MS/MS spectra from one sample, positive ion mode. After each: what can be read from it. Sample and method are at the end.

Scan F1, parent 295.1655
• 93.0700,2% (C7H9+)
• 97.0648,2% (C6H9O+)
• 110.0601,2% (C6H8NO+)
• 111.0441,2% (C6H7O2+)
• 119.0858,2% (C9H11+)
• 124.0758,4% (C7H10NO+)
• 133.1016,3% (C10H13+)
• 136.0619,4%
• 138.0911,3% (C8H12NO+)
• 139.0755,3% (C8H11O2+)
• 140.0707,2% (C7H10NO2+)
• 145.1013,3% (C11H13+)
• 147.0804,3% (C10H11O+)
• 161.0966,3% (C11H13O+)
• 162.0410,2%
• 173.0961,2% (C12H13O+)
• 189.0906,2% (C12H13O2+)
• 203.1069,2% (C13H15O2+)
• 206.1179,4% (C12H16NO2+)
• 207.1133,2% (C11H15N2O2+)
• 221.1301,4%
• 232.0970,2% (C13H14NO3+)
• 236.1517,6% (C13H20N2O2+•)
• 245.1285,2% (C14H17N2O2+)
• 249.1241,3% (C13H17N2O3+)
• 249.1589,4%
• 250.1060,2%
• 250.1438,50% (C14H20NO3+)
• 259.1436,2% (C15H19N2O2+)
• 263.1029,4%
• 263.1382,5%
• 277.1187,11%
• 277.1548,16% (C15H21N2O3+)
• 278.1027,6%
• 278.1390,13% (C15H20NO4+)
• 295.1665,100% (precursor)
ID: Ion formula C15H23N2O4+; adduct and structure open. RT = 3.2 min

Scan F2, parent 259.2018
• 83.0493,2%
• 83.0858,4% (C6H11+)
• 100.1122,83% (C6H14N+)
• 111.0442,8% (C6H7O2+)
• 115.0756,3%
• 117.1388,7% (C6H17N2+)
• 126.0912,2%
• 129.0547,3%
• 143.0705,2%
• 209.1651,19% (C12H21N2O+)
• 210.1491,5% (C12H20NO2+)
• 227.1757,9% (C12H23N2O2+)
• 259.2023,100% (precursor)
ID: Ion C13H27N2O3+, likely [M+H]+ of C13H26N2O3; structure open. RT = 3.1 min.
Chance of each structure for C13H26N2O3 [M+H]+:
  methyl 6-(6-aminohexylamino)-6-oxohexanoate, COC(=O)CCCCC(=O)NCCCCCCN 45%
  7-(6-aminohexylamino)-7-oxoheptanoic acid, NCCCCCCNC(=O)CCCCCC(=O)O 18%
  other 37%

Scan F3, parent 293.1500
• 83.0495,2% (C5H7O+)
• 97.0646,2% (C6H9O+)
• 99.0442,3% (C5H7O2+)
• 110.0602,1% (C6H8NO+)
• 121.0648,1% (C8H9O+)
• 124.0760,1% (C7H10NO+)
• 130.0866,2% (C6H12NO2+)
• 136.0760,3% (C8H10NO+)
• 138.0915,1% (C8H12NO+)
• 143.0707,7% (C7H11O3+)
• 143.0828,1%
• 145.1015,1% (C11H13+)
• 147.0919,5% (C9H11N2+)
• 152.0711,1% (C8H10NO2+)
• 153.0549,2% (C8H9O3+)
• 155.0823,1% (C7H11N2O2+)
• 169.0973,5% (C8H13N2O2+)
• 171.0660,3% (C8H11O4+)
• 187.1121,1% (C13H15O+)
• 206.1044,7% (C11H14N2O2+•)
• 214.0957,2% (C9H14N2O4+•)
• 220.1210,2% (C12H16N2O2+•)
• 231.1495,3% (C14H19N2O+)
• 233.1315,2%
• 234.1131,1% (C13H16NO3+)
• 245.0592,2%
• 247.1070,2% (C13H15N2O3+)
• 247.1432,2%
• 248.1281,2% (C14H18NO3+)
• 249.1604,2% (C14H21N2O2+)
• 261.1239,6% (C14H17N2O3+)
• 265.1559,1% (C14H21N2O3+)
• 275.1043,4%
• 275.1393,12% (C15H19N2O3+)
• 276.1236,3% (C15H18NO4+)
• 293.1505,100% (precursor)
ID: Best ion formula, uncertain: C15H21N2O4+. RT = 3.2 min

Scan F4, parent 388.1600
• 89.0599,100% (C4H9O2+)
• 133.0862,83% (C6H13O3+)
• 159.0814,16% (C11H11O+)
• 177.1125,19% (C8H17O4+)
• 189.0910,19% (C12H13O2+)
• 191.0708,18% (C11H11O3+)
• 191.1070,16% (C12H15O2+)
• 201.0905,19% (C13H13O2+)
• 217.1232,15% (C14H17O2+)
• 229.0869,16% (C14H13O3+)
• 233.0816,18%
• 243.1018,21% (C15H15O3+)
• 245.1180,20% (C15H17O3+)
• 247.0959,23% (C14H15O4+)
• 261.1121,28% (C15H17O4+)
• 275.0908,20% (C15H15O5+)
• 279.0873,18% (C14H15O6+)
• 279.1229,15% (C15H19O5+)
• 289.1070,54% (C16H17O5+)
• 293.1026,25% (C15H17O6+)
• 307.0811,27% (C15H15O7+)
• 307.1177,83% (C16H19O6+)
• 317.1019,36% (C17H17O6+)
• 317.1391,23%
• 325.0944,31%
• 325.1264,39%
• 327.2014,65%
• 335.0758,19%
• 335.1127,76% (C17H19O7+)
• 335.1501,23%
• 339.1093,18% (C16H19O8+)
• 353.0866,35%
• 353.1239,97% (C17H21O8+)
• 353.1606,19%
• 370.1814,22%
• 371.1341,52% (C17H23O9+)
ID: Ion C17H26NO9+, likely [M+NH4]+ of C17H22O9; structure open. RT = 3.3 min

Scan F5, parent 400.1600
• 85.0287,23% (C4H5O2+)
• 87.0443,25% (C4H7O2+)
• 97.0286,15% (C5H5O2+)
• 99.0443,36% (C5H7O2+)
• 111.0440,36% (C6H7O2+)
• 127.0392,32% (C6H7O3+)
• 155.0343,31% (C7H7O4+)
• 164.1439,22% (C11H18N+)
• 187.0603,18% (C8H11O5+)
• 201.0915,15% (C13H13O2+)
• 215.1070,14% (C14H15O2+)
• 227.1069,14% (C15H15O2+)
• 229.1227,15% (C15H17O2+)
• 231.1024,21% (C14H15O3+)
• 255.1019,17% (C16H15O3+)
• 259.0974,20% (C15H15O4+)
• 273.1127,32% (C16H17O4+)
• 277.1078,14% (C15H17O5+)
• 287.0919,16% (C16H15O5+)
• 291.1231,15% (C16H19O5+)
• 301.1075,41% (C17H17O5+)
• 305.1039,15%
• 319.0820,17% (C16H15O7+)
• 319.1177,61% (C17H19O6+)
• 329.1016,22% (C18H17O6+)
• 329.1396,18%
• 337.0919,18% (C16H17O8+)
• 337.1289,45% (C17H21O7+)
• 347.0769,17%
• 347.1129,60% (C18H19O7+)
• 347.1501,22%
• 365.0862,22%
• 365.1241,100% (C18H21O8+)
• 383.0979,17%
• 383.1380,64%
• 400.1571,43% (precursor)
ID: Ion formula C18H26NO9+; adduct and structure open. RT = 3.1 min

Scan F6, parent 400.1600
• 99.0443,31% (C5H7O2+)
• 101.0598,14% (C5H9O2+)
• 143.0705,100% (C7H11O3+)
• 185.0964,13% (C13H13O+)
• 187.1123,13% (C13H15O+)
• 213.0912,17% (C14H13O2+)
• 215.1072,18% (C14H15O2+)
• 227.1078,18% (C15H15O2+)
• 229.1228,21% (C15H17O2+)
• 231.1020,20% (C14H15O3+)
• 231.1233,15% (C11H19O5+)
• 241.0873,18% (C15H13O3+)
• 255.1005,21%
• 259.0968,21% (C15H15O4+)
• 273.1124,39% (C16H17O4+)
• 277.1069,13% (C15H17O5+)
• 283.0965,14% (C17H15O4+)
• 287.0911,13% (C16H15O5+)
• 291.1235,18% (C16H19O5+)
• 301.1071,34% (C17H17O5+)
• 301.1434,20%
• 305.1007,19%
• 319.0810,15% (C16H15O7+)
• 319.1182,60% (C17H19O6+)
• 323.1125,17% (C16H19O7+)
• 329.1060,19%
• 329.1326,18%
• 337.0914,14% (C16H17O8+)
• 337.1295,33% (C17H21O7+)
• 347.1129,68% (C18H19O7+)
• 347.1503,25%
• 365.0861,20%
• 365.1240,95% (C18H21O8+)
• 365.1620,16%
• 383.1343,59% (C18H23O9+)
• 400.1593,47% (precursor)
ID: Ion C18H26NO9+, likely [M+NH4]+ of C18H22O9; structure open. RT = 3.5 min

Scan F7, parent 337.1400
• 83.0494,4% (C5H7O+)
• 86.0603,7% (C4H8NO+)
• 109.0650,4% (C7H9O+)
• 110.0602,5% (C6H8NO+)
• 111.0443,4% (C6H7O2+)
• 125.0599,4% (C7H9O2+)
• 138.0915,13% (C8H12NO+)
• 145.1010,4% (C11H13+)
• 157.1015,4% (C12H13+)
• 166.0500,10% (C8H8NO3+)
• 169.0498,6% (C8H9O4+)
• 183.0782,4%
• 185.0968,4% (C13H13O+)
• 227.1071,4% (C15H15O2+)
• 230.1179,4% (C14H16NO2+)
• 231.1032,4%
• 232.0969,4% (C13H14NO3+)
• 246.1123,4% (C14H16NO3+)
• 259.1064,5% (C11H17NO6+•)
• 273.1181,6%
• 273.1499,4%
• 274.1086,4% (C15H16NO4+)
• 275.1417,5%
• 277.1172,7%
• 287.1031,5% (C15H15N2O4+)
• 291.1320,11%
• 292.1163,6%
• 293.1500,4% (C15H21N2O4+)
• 301.1179,14% (C16H17N2O4+)
• 305.1134,13% (C15H17N2O5+)
• 305.1499,9%
• 319.0862,4%
• 319.1282,34% (C16H19N2O5+)
• 319.1660,12%
• 320.1138,8% (C16H18NO6+)
• 337.1389,100% (precursor)
ID: Ion C16H21N2O6+, likely [M+H]+ of C16H20N2O6; structure open. RT = 3.1 min

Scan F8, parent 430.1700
• 85.0285,21% (C4H5O2+)
• 97.0284,32% (C5H5O2+)
• 99.0442,28% (C5H7O2+)
• 101.0598,21% (C5H9O2+)
• 111.0442,45% (C6H7O2+)
• 127.0389,33% (C6H7O3+)
• 141.0547,22% (C7H9O3+)
• 159.0656,45% (C7H11O4+)
• 208.0975,24% (C11H14NO3+)
• 215.1074,22% (C14H15O2+)
• 227.1067,22% (C15H15O2+)
• 243.1017,22%
• 271.0968,29% (C16H15O4+)
• 275.0918,23%
• 285.1121,35% (C17H17O4+)
• 287.1288,23% (C17H19O4+)
• 289.1075,24% (C16H17O5+)
• 303.0861,23% (C16H15O6+)
• 303.1224,32% (C17H19O5+)
• 313.1082,28% (C18H17O5+)
• 317.1021,25% (C17H17O6+)
• 331.1177,56% (C18H19O6+)
• 335.1131,33% (C17H19O7+)
• 349.0912,39% (C17H17O8+)
• 349.1292,67% (C18H21O7+)
• 359.1125,40% (C19H19O7+)
• 359.1509,22%
• 367.0966,31%
• 367.1427,35%
• 369.1824,26%
• 377.0855,21%
• 377.1236,100% (C19H21O8+)
• 386.2079,22%
• 395.0956,40%
• 395.1379,94%
• 413.1495,45%
ID: Ion formula C19H28NO10+; adduct and structure open. RT = 3.3 min

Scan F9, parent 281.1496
• 85.0285,2%
• 95.0493,2%
• 99.0441,2%
• 105.0701,2%
• 107.0858,2%
• 110.0600,2%
• 119.0854,2%
• 120.0447,5% (C7H6NO+)
• 121.1014,2%
• 124.0758,2% (C7H10NO+)
• 131.0860,2%
• 133.1013,2%
• 145.1013,2%
• 147.0805,2%
• 149.0962,2%
• 156.1019,2% (C8H14NO2+)
• 159.0807,2%
• 161.0962,2%
• 175.1117,2%
• 176.1074,2%
• 189.1031,12% (C11H13N2O+)
• 192.1021,2%
• 203.1192,5%
• 218.1173,3% (C13H16NO2+)
• 220.0975,2%
• 221.1329,2%
• 231.1133,4% (C13H15N2O2+)
• 235.1458,5%
• 236.1281,3% (C13H18NO3+)
• 245.1283,2%
• 246.1127,2% (C14H16NO3+)
• 249.1241,8% (C13H17N2O3+)
• 263.1075,3%
• 263.1394,52% (C14H19N2O3+)
• 264.1228,6% (C14H18NO4+)
• 281.1502,100% (precursor)
ID: Ion formula C14H21N2O4+; adduct and structure open. RT = 3.1 min

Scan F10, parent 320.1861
• 87.0441,1% (C4H7O2+)
• 88.0758,1% (C4H10NO+)
• 98.0600,1% (C5H8NO+)
• 109.0650,1% (C7H9O+)
• 120.0809,1% (C8H10N+)
• 126.0547,1% (C6H8NO2+)
• 130.0864,2% (C6H12NO2+)
• 135.0441,1% (C8H7O2+)
• 167.0706,1% (C9H11O3+)
• 173.0931,1%
• 174.0914,1% (C11H12NO+)
• 176.1434,3% (C12H18N+)
• 188.1069,1% (C12H14NO+)
• 195.0656,1% (C10H11O4+)
• 220.1336,1% (C13H18NO2+)
• 239.0908,1%
• 257.1495,1%
• 260.1301,1%
• 260.1657,1% (C16H22NO2+)
• 267.1218,1%
• 274.1809,1% (C17H24NO2+)
• 275.1395,1%
• 285.0965,1%
• 288.1446,2%
• 302.1045,1%
• 302.1422,2%
• 302.1761,2% (C18H24NO3+)
• 303.1346,1%
• 320.1861,100% (precursor)
ID: Ion formula C18H26NO4+; adduct and structure open. RT = 3.2 min

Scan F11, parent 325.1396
• 119.0857,5% (C9H11+)
• 124.0761,7% (C7H10NO+)
• 138.0914,5% (C8H12NO+)
• 145.1014,7% (C11H13+)
• 147.1169,5% (C11H15+)
• 159.0919,20% (C10H11N2+)
• 161.0963,5%
• 173.0961,12% (C12H13O+)
• 175.1119,5% (C12H15O+)
• 189.0918,5% (C12H13O2+)
• 190.1228,6% (C12H16NO+)
• 191.1065,17% (C12H15O2+)
• 201.0913,5% (C13H13O2+)
• 216.1021,6% (C13H14NO2+)
• 218.1192,11%
• 234.1128,11% (C13H16NO3+)
• 236.1291,5% (C13H18NO3+)
• 244.0976,10% (C14H14NO3+)
• 246.1122,5% (C14H16NO3+)
• 252.0646,6%
• 261.1220,16%
• 262.1074,45% (C14H16NO4+)
• 265.1195,6% (C13H17N2O4+)
• 275.1046,6%
• 279.0888,5%
• 279.1332,18% (C14H19N2O4+)
• 280.1184,9% (C14H18NO5+)
• 289.1143,7%
• 290.1029,11% (C15H16NO5+)
• 293.1143,15% (C14H17N2O5+)
• 293.1501,7%
• 307.0853,6%
• 307.1281,48% (C15H19N2O5+)
• 307.1652,17%
• 308.1137,19% (C15H18NO6+)
• 325.1395,100% (precursor)
ID: Ion formula C15H21N2O6+; adduct and structure open. RT = 3.1 min

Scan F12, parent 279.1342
• 147.0918,100% (C9H11N2+)
• 233.1307,2%
• 261.1242,7% (C14H17N2O3+)
• 279.1348,29% (precursor)
ID: Ion formula C14H19N2O4+; adduct and structure open. RT = 3.2 min

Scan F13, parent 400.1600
• 83.0493,21% (C5H7O+)
• 87.0442,37% (C4H7O2+)
• 99.0442,25% (C5H7O2+)
• 111.0444,22% (C6H7O2+)
• 173.0450,36% (C7H9O5+)
• 173.0959,17% (C12H13O+)
• 185.0965,18% (C13H13O+)
• 201.0913,24% (C13H13O2+)
• 203.1071,16% (C13H15O2+)
• 217.0864,17% (C13H13O3+)
• 231.1014,24% (C14H15O3+)
• 241.0862,16% (C15H13O3+)
• 255.1018,18% (C16H15O3+)
• 257.1171,18% (C16H17O3+)
• 259.0967,21% (C15H15O4+)
• 273.1127,32% (C16H17O4+)
• 275.1279,16% (C16H19O4+)
• 283.0966,19% (C17H15O4+)
• 287.0909,18% (C16H15O5+)
• 291.1229,22% (C16H19O5+)
• 301.1074,45% (C17H17O5+)
• 305.1031,20% (C16H17O6+)
• 319.0815,18% (C16H15O7+)
• 319.1181,65% (C17H19O6+)
• 329.1024,29% (C18H17O6+)
• 329.1394,18%
• 337.0911,16% (C16H17O8+)
• 337.1292,40% (C17H21O7+)
• 347.1128,79% (C18H19O7+)
• 347.1503,26%
• 365.0798,33%
• 365.1245,100% (C18H21O8+)
• 365.1693,22%
• 382.1159,19%
• 383.0958,17%
• 383.1361,63%
ID: Ion C18H26NO9+, likely [M+NH4]+ of C18H22O9; structure open. RT = 3.3 min

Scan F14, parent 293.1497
• 119.0857,1%
• 124.0758,1%
• 150.0915,1%
• 159.1167,2%
• 162.0916,3% (C10H12NO+)
• 163.0900,2%
• 165.0548,1%
• 173.0961,1%
• 177.1038,1%
• 187.1113,1%
• 190.1238,1%
• 201.1058,1%
• 202.1241,1%
• 203.1049,1%
• 205.0977,1%
• 206.0818,1%
• 206.1187,1%
• 219.1157,2%
• 229.1354,4%
• 230.1180,2%
• 231.1510,2%
• 233.1294,7% (C13H17N2O2+)
• 234.1129,2% (C13H16NO3+)
• 243.1122,1%
• 247.1456,7%
• 248.1281,3% (C14H18NO3+)
• 249.1599,3% (C14H21N2O2+)
• 257.1301,2%
• 258.1125,2%
• 261.0889,1%
• 261.1236,11% (C14H17N2O3+)
• 275.1393,55% (C15H19N2O3+)
• 276.1223,5% (C15H18NO4+)
• 293.1502,100% (precursor)
ID: Ion formula C15H21N2O4+; adduct and structure open. RT = 3.4 min

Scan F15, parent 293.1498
• 110.0604,2% (C6H8NO+)
• 124.0756,1% (C7H10NO+)
• 131.0858,1% (C10H11+)
• 145.1013,1% (C11H13+)
• 147.0919,2% (C9H11N2+)
• 153.0546,2% (C8H9O3+)
• 154.0503,1% (C7H8NO3+)
• 157.1015,1% (C12H13+)
• 159.0809,1% (C11H11O+)
• 159.1169,1% (C12H15+)
• 162.0914,2% (C10H12NO+)
• 171.0651,3% (C8H11O4+)
• 176.0702,2% (C10H10NO2+)
• 177.1035,3%
• 187.1119,1% (C13H15O+)
• 188.1077,1% (C12H14NO+)
• 204.1021,1% (C12H14NO2+)
• 207.1137,1% (C11H15N2O2+)
• 208.1209,2%
• 215.1213,2%
• 219.0711,5%
• 220.1212,1%
• 230.1179,1% (C14H16NO2+)
• 231.1494,1% (C14H19N2O+)
• 233.1307,3%
• 247.1073,2% (C13H15N2O3+)
• 247.1462,3%
• 248.1276,2% (C14H18NO3+)
• 249.1597,2% (C14H21N2O2+)
• 261.0872,1%
• 261.1234,6% (C14H17N2O3+)
• 275.1045,3%
• 275.1391,18% (C15H19N2O3+)
• 276.0880,1%
• 276.1237,2% (C15H18NO4+)
• 293.1504,100% (precursor)
ID: Ion formula C15H21N2O4+; adduct and structure open. May be an in-source fragment. RT = 3.1 min

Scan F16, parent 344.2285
• 87.0442,3%
• 89.0598,100% (C4H9O2+)
• 133.0860,74% (C6H13O3+)
• 177.1123,19% (C8H17O4+)
• 221.1386,3%
• 239.1490,3%
• 283.1750,4%
• 327.2014,37% (C14H31O8+)
ID: [M+NH4]+ of C14H30O8: heptaethylene glycol, OCCOCCOCCOCCOCCOCCOCCO. RT = 3.2 min.
Chance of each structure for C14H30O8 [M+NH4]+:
  heptaethylene glycol, OCCOCCOCCOCCOCCOCCOCCO 96%
  other 4%

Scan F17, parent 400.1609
• 87.0443,22% (C4H7O2+)
• 99.0442,15% (C5H7O2+)
• 111.0444,17% (C6H7O2+)
• 127.0393,18% (C6H7O3+)
• 173.0459,21%
• 173.0968,15% (C12H13O+)
• 201.0911,15% (C13H13O2+)
• 213.0922,20% (C14H13O2+)
• 215.1072,15% (C14H15O2+)
• 229.1222,20% (C15H17O2+)
• 231.1018,18% (C14H15O3+)
• 241.0865,15% (C15H13O3+)
• 245.1175,20% (C15H17O3+)
• 255.1007,19%
• 257.1165,16% (C16H17O3+)
• 259.0959,20% (C15H15O4+)
• 273.1123,34% (C16H17O4+)
• 277.1076,15% (C15H17O5+)
• 280.1909,17%
• 287.0917,18% (C16H15O5+)
• 291.1234,20% (C16H19O5+)
• 301.1073,42% (C17H17O5+)
• 301.1443,19%
• 305.1032,17% (C16H17O6+)
• 319.1183,64% (C17H19O6+)
• 329.1021,27% (C18H17O6+)
• 336.1105,14%
• 337.0907,17%
• 337.1297,39% (C17H21O7+)
• 347.1134,72% (C18H19O7+)
• 347.1498,30%
• 351.1079,16% (C17H19O8+)
• 365.0858,21%
• 365.1243,100% (C18H21O8+)
• 383.1341,70% (C18H23O9+)
• 400.1575,39% (precursor)
ID: Ion C18H26NO9+, likely [M+NH4]+ of C18H22O9; structure open. RT = 3.4 min

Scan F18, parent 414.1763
• 83.0495,21% (C5H7O+)
• 99.0443,39% (C5H7O2+)
• 101.0598,22% (C5H9O2+)
• 111.0443,32% (C6H7O2+)
• 113.0237,30% (C5H5O3+)
• 127.0393,21% (C6H7O3+)
• 155.0341,38% (C7H7O4+)
• 169.0498,72% (C8H9O4+)
• 181.0499,45% (C9H9O4+)
• 215.1061,23% (C14H15O2+)
• 229.1222,24% (C15H17O2+)
• 239.0548,42% (C11H11O6+)
• 241.1217,21% (C16H17O2+)
• 243.1021,23%
• 255.1022,24% (C16H15O3+)
• 259.0973,23%
• 269.1183,26% (C17H17O3+)
• 273.2035,22%
• 287.0917,23% (C16H15O5+)
• 287.1280,38% (C17H19O4+)
• 301.1073,29% (C17H17O5+)
• 305.1025,26% (C16H17O6+)
• 315.1227,58% (C18H19O5+)
• 319.1193,27% (C17H19O6+)
• 333.0970,39% (C17H17O7+)
• 333.1338,61% (C18H21O6+)
• 343.1181,34% (C19H19O6+)
• 351.1085,38% (C17H19O8+)
• 351.1400,32%
• 361.0907,39%
• 361.1285,79% (C19H21O7+)
• 379.1015,67%
• 379.1398,100% (C19H23O8+)
• 396.1239,24%
• 397.1131,43%
• 397.1582,52%
ID: Ion C19H28NO9+, likely [M+NH4]+ of C19H24O9; structure open. RT = 3.5 min

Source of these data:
Source given for the study: environmental samples
Mass spectrometer: Q Exactive
Setting: coral reef, Moorea
Extract: solid-phase extraction (PPL)
Material: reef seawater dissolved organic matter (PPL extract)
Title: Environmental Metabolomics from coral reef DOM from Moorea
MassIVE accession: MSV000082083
